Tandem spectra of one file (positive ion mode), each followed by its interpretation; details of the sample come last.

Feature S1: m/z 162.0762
84.0445 100 C4H6NO+ loss of C2H6O3
84.9598 3
85.0285 6 C4H5O2+ loss of C2H7NO2
98.0600 5 C5H8NO+ loss of CH2O2 + H2O
100.0757 14
102.0550 5 C4H8NO2+ from *CCC(N)C(=O)O
102.0913 10
103.0390 20 C4H7O3+ loss of C2H5NO
116.0706 80 C5H10NO2+ loss of CH2O2
118.0863 6
130.0499 39 C5H8NO3+ loss of CH4O
144.0656 7 C6H10NO3+ loss of H2O
145.0496 13 C6H9O4+ loss of NH3
162.0767 16 C6H12NO4+ (precursor)
ID: C6H11NO4, seen as [M+H]+. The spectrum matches Glutamic acid gamma methyl ester, COC(=O)CCC(N)C(=O)O (MSI level 2). Stereochemistry is not determined. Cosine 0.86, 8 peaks. It comes off at 50 s.

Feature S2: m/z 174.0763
114.0549 100 C5H8NO2+ loss of C2H4O2
128.0706 9 C6H10NO2+ loss of CH2O2
130.0862 6 C6H12NO2+ loss of CO2
ID: Ion C7H12NO4+, likely [M+H]+ of C7H11NO4; structure open. Likely class: Carboxylic acids and derivatives. It comes off at 51 s.

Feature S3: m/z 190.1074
84.0809 25 C5H10N+
85.0649 18 C5H9O+
95.0604 31
98.0965 28 C6H12N+ loss of C2H4O4
99.0441 20 C5H7O2+ loss of C3H9NO2
99.0679 14
113.0597 20 C6H9O2+ loss of C2H7NO2
114.0914 22 C6H12NO+ loss of C2H4O3
128.0708 15 C6H10NO2+ loss of C2H6O2
130.0500 16 C5H8NO3+ loss of C3H8O
131.0703 94 C6H11O3+ loss of C2H5NO
144.1021 100 C7H14NO2+ loss of CH2O2
172.0969 14 C8H14NO3+ loss of H2O
190.1073 58 C8H16NO4+ (precursor)
ID: Ion formula C8H16NO4+; adduct and structure open. Likely class: Carboxylic acids and derivatives. It comes off at 52 s.

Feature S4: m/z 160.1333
86.0601 11 C4H8NO+ loss of C4H10O
87.0441 17 C4H7O2+ loss of C4H11N
90.0549 15 C3H8NO2+ loss of C5H10
100.0761 3 C5H10NO+ loss of C3H8O
100.0868 7
101.0597 13 C5H9O2+ loss of C3H9N
104.0705 15 C4H10NO2+ loss of C4H8
114.0549 9
115.0501 5
125.0709 6
142.0861 3
142.0974 5
143.0814 4
160.1326 100 C8H18NO2+ (precursor)
ID: Ion formula C8H18NO2+; adduct and structure open. It comes off at 52 s.

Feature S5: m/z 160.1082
86.0602 15 C4H8NO+ loss of C2H6N2O
87.0442 17 C4H7O2+ loss of C2H7N3
90.0550 6 C3H8NO2+ loss of C3H6N2
100.0757 50 C5H10NO+ loss of CH4N2O
101.0598 8 C5H9O2+ loss of CH5N3
104.0706 15 C4H10NO2+ loss of C2H4N2
114.0550 18 C5H8NO2+ loss of CH6N2
118.0862 2 C5H12NO2+ loss of CH2N2
125.0710 6 C6H9N2O+ loss of H2O + NH3
128.0705 2
142.0978 2 C6H12N3O+ loss of H2O
143.0816 2 C6H11N2O2+ loss of NH3
160.1084 100 C6H14N3O2+ (precursor)
ID: Ion C6H14N3O2+, likely [M+H]+ of C6H13N3O2; structure open. It comes off at 54 s.

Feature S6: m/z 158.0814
100.0393 100 C4H6NO2+ loss of C3H6O
126.0551 30 C6H8NO2+ loss of CH4O
158.0811 13 C7H12NO3+ (precursor)
ID: Ion formula C7H12NO3+; adduct and structure open. It comes off at 54 s.
Candidates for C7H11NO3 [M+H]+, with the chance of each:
COCCOC(=O)CCC#N (in silico) 7%
1-(1-methoxyethyl)pyrrole-2,5-diol, COC(C)n1c(O)ccc1O 3%
none of these 90%

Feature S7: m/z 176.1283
85.0286 11 C4H5O2+ loss of C4H13NO
85.0650 2 C5H9O+ loss of C3H9NO2
98.0965 4 C6H12N+ loss of C2H6O3
99.0805 2 C6H11O+ loss of C2H7NO2
100.0394 9
100.1122 3 C6H14N+ loss of C2H4O3
116.1071 5 C6H14NO+ loss of C2H4O2
117.0547 14 C5H9O3+ loss of C3H9N
125.0027 2
126.0551 4
144.1022 2 C7H14NO2+ loss of CH4O
158.0814 5
159.0764 2
176.1283 100 C8H18NO3+ (precursor)
ID: Ion formula C8H18NO3+; adduct and structure open. It comes off at 54 s.

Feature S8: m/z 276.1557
84.0811 10 C5H10N+
86.0966 100 C5H12N+
102.0551 8 C4H8NO2+
120.0657 10 C4H10NO3+
129.1024 50 C6H13N2O+
145.0611 9 C5H9N2O3+
157.0975 9 C7H13N2O2+
159.1131 85 C7H15N2O2+
163.0716 19 C5H11N2O4+
171.1131 8 C8H15N2O2+
173.1287 18 C8H17N2O2+
187.1079 22 C8H15N2O3+ loss of C3H7NO2
201.1237 11 C9H17N2O3+ loss of C2H5NO2
258.1452 10 C11H20N3O4+ loss of H2O
ID: Ion C11H22N3O5+, likely [M+H]+ of C11H21N3O5; structure open. It comes off at 58 s.

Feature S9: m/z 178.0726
161.0460 49 C7H5N4O+ loss of NH3
178.0726 100 C7H8N5O+ (precursor)
ID: Ion C7H8N5O+, likely [M+H]+ of C7H7N5O; structure open. It comes off at 58 s.

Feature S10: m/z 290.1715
86.0966 100 C5H12N+
101.0711 11 C4H9N2O+
142.1228 8 C8H16NO+
143.1180 37 C7H15N2O+
157.1338 17 C8H17N2O+
159.0767 10 C6H11N2O3+
171.1130 14 C8H15N2O2+
173.1287 70 C8H17N2O2+
174.0388 11
177.0872 32 C6H13N2O4+
185.1286 13 C9H17N2O2+
187.1443 17 C9H19N2O2+
201.1236 19 C9H17N2O3+ loss of C3H7NO2
215.1393 14 C10H19N2O3+ loss of C2H5NO2
ID: Ion C12H24N3O5+, likely [M+H]+ of C12H23N3O5; structure open. It comes off at 59 s.

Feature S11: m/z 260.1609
84.0446 7 C4H6NO+
84.0810 26 C5H10N+
86.0966 57 C5H12N+
90.0551 4 C3H8NO2+
129.1023 9 C6H13N2O+
130.0501 4 C5H8NO3+
143.1181 100 C7H15N2O+
147.0765 8 C5H11N2O3+
147.1129 3
157.1338 12 C8H17N2O+
161.0923 31 C6H13N2O3+ loss of C5H9NO
171.1130 56 C8H15N2O2+ loss of C3H7NO2
185.1287 10 C9H17N2O2+ loss of C2H5NO2
214.1075 11 C10H16NO4+ loss of CH6N2
ID: Ion C11H22N3O4+, likely [M+H]+ of C11H21N3O4; structure open. It comes off at 59 s.
Candidates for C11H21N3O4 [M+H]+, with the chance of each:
Gly-Ile-Ala, CCC(C)C(NC(=O)CN)C(=O)NC(C)C(=O)O 22%
Gly-Leu-Ala, CC(C)CC(NC(=O)CN)C(=O)NC(C)C(=O)O 6%
Gly-Ala-Ile, CCC(C)C(NC(=O)C(C)NC(=O)CN)C(=O)O 5%
none of these 67%

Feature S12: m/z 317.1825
84.0446 18 C4H6NO+
84.0811 17 C5H10N+
86.0966 100 C5H12N+
117.1024 18 C5H13N2O+
129.1024 29 C6H13N2O+
130.0500 23 C5H8NO3+
131.1181 14 C6H15N2O+
133.0609 16 C4H9N2O3+
147.0766 24 C5H11N2O3+
157.1338 28 C8H17N2O+
187.0714 22 C7H11N2O4+
200.1032 16 C8H14N3O3+
204.0983 30 C7H14N3O4+
228.1348 19 C10H18N3O3+ loss of C3H7NO2
ID: Ion C13H25N4O5+, likely [M+H]+ of C13H24N4O5; structure open. It comes off at 59 s.

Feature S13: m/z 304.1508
84.0446 5 C4H6NO+
84.0810 7 C5H10N+
86.0966 17 C5H12N+
115.0867 6 C5H11N2O+
127.0867 10 C6H11N2O+
129.1022 9 C6H13N2O+
142.0865 12 C7H12NO2+
144.0657 7 C6H10NO3+
162.0764 15 C6H12NO4+
169.0973 12 C8H13N2O2+
171.1495 7 C9H19N2O+
187.1080 100 C8H15N2O3+
205.0819 8 C7H13N2O5+ loss of C5H9NO
215.1031 24 C9H15N2O4+ loss of C3H7NO2
ID: Ion C12H22N3O6+, likely [M+H]+ of C12H21N3O6; structure open. It comes off at 60 s.

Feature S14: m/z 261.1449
84.0446 3 C4H6NO+
86.0966 100 C5H12N+
130.0500 6 C5H8NO3+
148.0606 22 C5H10NO4+
261.1452 10 C11H21N2O5+ (precursor)
ID: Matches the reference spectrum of Leu-Glu. Formula C11H20N2O5, ion [M+H]+, structure CC(C)CC(N)C(=O)NC(CCC(=O)O)C(=O)O. Ambiguous: Isoleucylglutamate (CCC(C)C(N)C(=O)NC(CCC(=O)O)C(=O)O) fits too. It comes off at 61 s.

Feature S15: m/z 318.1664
84.0446 23 C4H6NO+
84.0810 11 C5H10N+
86.0966 100 C5H12N+
90.0551 43 C3H8NO2+
102.0551 28 C4H8NO2+
116.0707 11 C5H10NO2+
183.1130 68 C9H15N2O2+
187.0717 38 C7H11N2O4+
201.0872 30 C8H13N2O4+
201.1235 77 C9H17N2O3+
211.1078 15 C10H15N2O3+
215.1394 31 C10H19N2O3+
229.1187 30 C10H17N2O4+ loss of C3H7NO2
243.1342 20 C11H19N2O4+ loss of C2H5NO2
ID: Ion C13H24N3O6+, likely [M+H]+ of C13H23N3O6; structure open. It comes off at 61 s.

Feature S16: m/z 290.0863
86.0966 34
128.1071 3
157.1338 30
173.1286 7
174.0388 100 C5H5N5NaO+
177.0871 7
185.1287 7
187.1443 5
191.1026 7
201.1235 6
215.1393 4
290.0863 10 C10H13N5NaO4+ (precursor)
ID: Ion C10H13N5NaO4+, likely [M+Na]+ of C10H13N5O4; structure open. It comes off at 63 s.
Candidates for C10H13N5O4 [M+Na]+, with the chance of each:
2'-Deoxyguanosine, N=c1nc(O)c2ncn(C3CC(O)C(CO)O3)c2[nH]1 36%
Nc1nc(=O)c2ncn(C3OC(CO)CC3O)c2[nH]1 5%
none of these 59%

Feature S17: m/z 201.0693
84.0809 1 C5H10N+
123.0916 1 C7H11N2+ loss of CH2O2S
139.0325 1
141.0478 1 C6H9N2S+ loss of C2H4O2
142.0560 4
155.0638 1 C7H11N2S+ loss of CH2O2
155.0816 1
168.0352 10 C7H8N2OS+•
186.0458 14 C7H10N2O2S+•
201.0692 100 C8H13N2O2S+ (precursor)
ID: Ion C8H13N2O2S+, likely [M+H]+ of C8H12N2O2S; structure open. It comes off at 64 s.

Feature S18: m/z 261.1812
84.0446 2 C4H6NO+
84.0809 2
86.0966 40 C5H12N+
102.0550 7 C4H8NO2+
120.0656 6 C4H10NO3+
130.0500 2 C5H8NO3+
148.0605 11 C5H10NO4+
174.1128 2 C8H16NO3+ loss of C4H9NO
261.1812 100 C12H25N2O4+ (precursor)
ID: Ion formula C12H25N2O4+; adduct and structure open. Likely class: Carboxylic acids and derivatives. It comes off at 65 s.

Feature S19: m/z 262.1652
84.0810 20 C5H10N+
85.0286 100 C4H5O2+
86.0966 11 C5H12N+
87.1000 6
102.0548 5 C4H8NO2+
103.0391 3
110.0714 3
120.0657 3
129.1019 4
144.1020 4 C7H14NO2+
145.0498 22 C6H9O4+
185.0810 5 C9H13O4+ loss of C3H11NO
216.0324 3
262.1646 78 C12H24NO5+ (precursor)
ID: [M+H]+ of CAR 5:0;O, C12H23NO5 (rule-based lipid annotation). Only the carbons, unsaturation and extra oxygens of the chain are known. It comes off at 67 s.

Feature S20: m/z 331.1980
84.0445 24 C4H6NO+
84.0810 22 C5H10N+
86.0966 53 C5H12N+
101.0711 10 C4H9N2O+
129.1023 36 C6H13N2O+
130.0500 52 C5H8NO3+
143.0818 13 C6H11N2O2+
143.1181 100 C7H15N2O+
147.0765 82 C5H11N2O3+
157.1338 38 C8H17N2O+
161.0923 59 C6H13N2O3+
171.1129 60 C8H15N2O2+
185.1286 15 C9H17N2O2+
242.1506 12 C11H20N3O3+ loss of C3H7NO2
ID: Ion C14H27N4O5+, likely [M+H]+ of C14H26N4O5; structure open. Likely class: Polypeptides. It comes off at 69 s.

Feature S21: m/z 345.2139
84.0446 8 C4H6NO+
84.0811 14 C5H10N+
86.0966 100 C5H12N+
87.0555 6 C3H7N2O+
129.1025 13 C6H13N2O+
133.0610 37 C4H9N2O3+
171.1492 15 C9H19N2O+
185.1652 82 C10H21N2O+
199.1444 8 C10H19N2O2+
213.1601 32 C11H21N2O2+
232.1406 8
245.1142 4
246.1171 6
246.1447 8 C10H20N3O4+ loss of C5H9NO
ID: Ion C15H29N4O5+, likely [M+H]+ of C15H28N4O5; structure open. Likely class: Polypeptides. It comes off at 70 s.
Candidates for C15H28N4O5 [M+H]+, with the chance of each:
Val-Leu-Asn, CC(C)CC(NC(=O)C(N)C(C)C)C(=O)NC(CC(N)=O)C(=O)O 21%
Val-Ile-Asn, CCC(C)C(NC(=O)C(N)C(C)C)C(=O)NC(CC(N)=O)C(=O)O 8%
none of these 71%

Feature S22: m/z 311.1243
84.0810 5 C5H10N+
175.0867 5 C10H11N2O+
189.1024 12 C11H13N2O+
192.1021 10 C11H14NO2+
220.1001 10
233.0922 7 C12H13N2O3+ loss of C2H6O3
234.1000 9 C12H14N2O3+•
235.0714 9 C11H11N2O4+ loss of C3H8O2
235.1081 7 C12H15N2O3+ loss of C2H4O3
251.1033 7 C12H15N2O4+ loss of C2H4O2
265.1187 15 C13H17N2O4+ loss of CH2O2
281.1138 11 C13H17N2O5+ loss of CH2O
293.1135 71 C14H17N2O5+ loss of H2O
311.1241 100 C14H19N2O6+ (precursor)
ID: Ion C14H19N2O6+, likely [M+H]+ of C14H18N2O6; structure open. It comes off at 72 s.

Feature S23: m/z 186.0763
80.0497 4
97.0285 6 C5H5O2+ loss of C3H7NO2
98.0602 25 C5H8NO+ loss of C3H4O3
108.0445 14 C6H6NO+ loss of C2H6O3
126.0551 83 C6H8NO2+ loss of C2H4O2
140.0708 3
154.0500 100 C7H8NO3+ loss of CH4O
158.0814 5 C7H12NO3+ loss of CO
186.0760 3 C8H12NO4+ (precursor)
ID: Ion formula C8H12NO4+; adduct and structure open. It comes off at 73 s.

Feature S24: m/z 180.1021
80.0498 31 C5H6N+
84.0810 3 C5H10N+ loss of C5H4O2
86.0966 6
89.0421 1
100.0244 1
121.0886 3 C8H11N+•
148.0618 1
162.0917 3 C10H12NO+ loss of H2O
174.9855 1
180.1020 100 C10H14NO2+ (precursor)
ID: Ion formula C10H14NO2+; adduct and structure open. It comes off at 74 s.
Candidates, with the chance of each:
carboxybutylpyridinium, O=C(O)CCCC[n+]1ccccc1 as [M]+ 7%
Sulcatin, Cc1cc[n+](C)cc1CCC(=O)[O-] as [M+H]+ 6%
none of these 87%

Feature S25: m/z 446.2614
86.0966 100 C5H12N+
129.1023 11 C6H13N2O+
130.0503 10 C5H8NO3+
133.0609 56 C4H9N2O3+
147.0766 21 C5H11N2O3+
185.1653 46 C10H21N2O+
199.0715 9 C8H11N2O4+
201.0873 11 C8H13N2O4+
201.1227 14 C9H17N2O3+
213.1605 28 C11H21N2O2+
216.0976 14 C8H14N3O4+
217.0822 32 C8H13N2O5+
234.1087 85 C8H16N3O5+
315.1669 9 C13H23N4O5+
ID: Ion C19H36N5O7+, likely [M+H]+ of C19H35N5O7; structure open. It comes off at 77 s.

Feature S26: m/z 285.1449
88.1123 2
137.0460 1
164.9202 1
195.1130 2 C10H15N2O2+ loss of C3H6O3
197.0922 27 C9H13N2O3+ loss of C4H8O2
226.1316 13 C11H18N2O3+•
239.1031 2 C11H15N2O4+ loss of C2H6O
241.0822 18 C10H13N2O5+ loss of C3H8
270.1214 15 C12H18N2O5+•
285.1449 100 C13H21N2O5+ (precursor)
ID: Neutral formula C13H20N2O5 ([M+H]+); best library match Palythene, SMILES CC=CNC1=C(OC)C(=NCC(=O)O)CC(O)(CO)C1. Ambiguous: CCC=NC1=C(OC)C(=NCC(=O)O)CC(O)(CO)C1 fits too. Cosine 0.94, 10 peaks. It comes off at 81 s.

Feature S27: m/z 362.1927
84.0446 15 C4H6NO+
86.0966 100 C5H12N+
102.0552 20 C4H8NO2+
120.0657 42 C4H10NO3+
129.0660 15 C5H9N2O2+
130.0500 10 C5H8NO3+
142.1228 24 C8H16NO+
148.0606 29 C5H10NO4+
152.1072 11 C9H14NO+
187.1443 97 C9H19N2O2+
197.1287 34 C10H17N2O2+
201.1232 10 C9H17N2O3+
215.1394 87 C10H19N2O3+
249.1087 32 C9H17N2O6+
ID: Ion C15H28N3O7+, likely [M+H]+ of C15H27N3O7; structure open. It comes off at 82 s.
Candidates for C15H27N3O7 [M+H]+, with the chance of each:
Leu-Thr-Glu, CC(C)CC(N)C(=O)NC(C(=O)NC(CCC(=O)O)C(=O)O)C(C)O 12%
Ile-Thr-Glu, CCC(C)C(N)C(=O)NC(C(=O)NC(CCC(=O)O)C(=O)O)C(C)O 9%
none of these 79%

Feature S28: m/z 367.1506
144.0809 43 C10H10N+
156.0810 43 C11H10N+
170.0602 25 C11H8NO+
184.0759 30 C12H10NO+
188.0708 34 C11H10NO2+
202.0862 36 C12H12NO2+
229.0975 61 C13H13N2O2+
230.0815 100 C13H12NO3+
247.1080 58 C13H15N2O3+
254.0816 19 C15H12NO3+
258.1132 20 C15H16NO3+
332.1134 31 C17H18NO6+ loss of H2O + NH3
350.1238 18 C17H20NO7+ loss of NH3
367.1508 36 C17H23N2O7+ (precursor)
ID: Level 4: C17H22N2O7 | [M+H]+. It comes off at 82 s.

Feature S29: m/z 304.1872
86.0966 100 C5H12N+
88.1123 5 C5H14N+
120.0655 9 C4H10NO3+
130.0499 3
143.1180 45 C7H15N2O+
157.1338 49 C8H17N2O+
171.1129 10 C8H15N2O2+
173.0923 12 C7H13N2O3+
185.1287 21 C9H17N2O2+
191.1030 6 C7H15N2O4+
201.1236 26 C9H17N2O3+
286.1764 6 C13H24N3O4+ loss of H2O
ID: Ion C13H26N3O5+, likely [M+H]+ of C13H25N3O5; structure open. It comes off at 83 s.

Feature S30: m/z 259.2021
84.0445 4 C4H6NO+
84.0809 10 C5H10N+
86.0967 7 C5H12N+
88.1122 3
112.0758 90 C6H10NO+
129.1025 5 C6H13N2O+
130.0865 6 C6H12NO2+
172.1335 4 C9H18NO2+ loss of C4H9NO
178.9927 5
189.1598 4 C9H21N2O2+ loss of C4H6O
200.1286 4
259.2020 100 C13H27N2O3+ (precursor)
ID: Tentative composition C13H27N2O3+. It comes off at 83 s.

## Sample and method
Study organism: Coral
MS platform: Q Exactive
Study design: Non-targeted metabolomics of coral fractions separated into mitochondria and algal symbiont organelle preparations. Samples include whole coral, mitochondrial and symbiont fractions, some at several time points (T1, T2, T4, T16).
Title: Coral Organelles
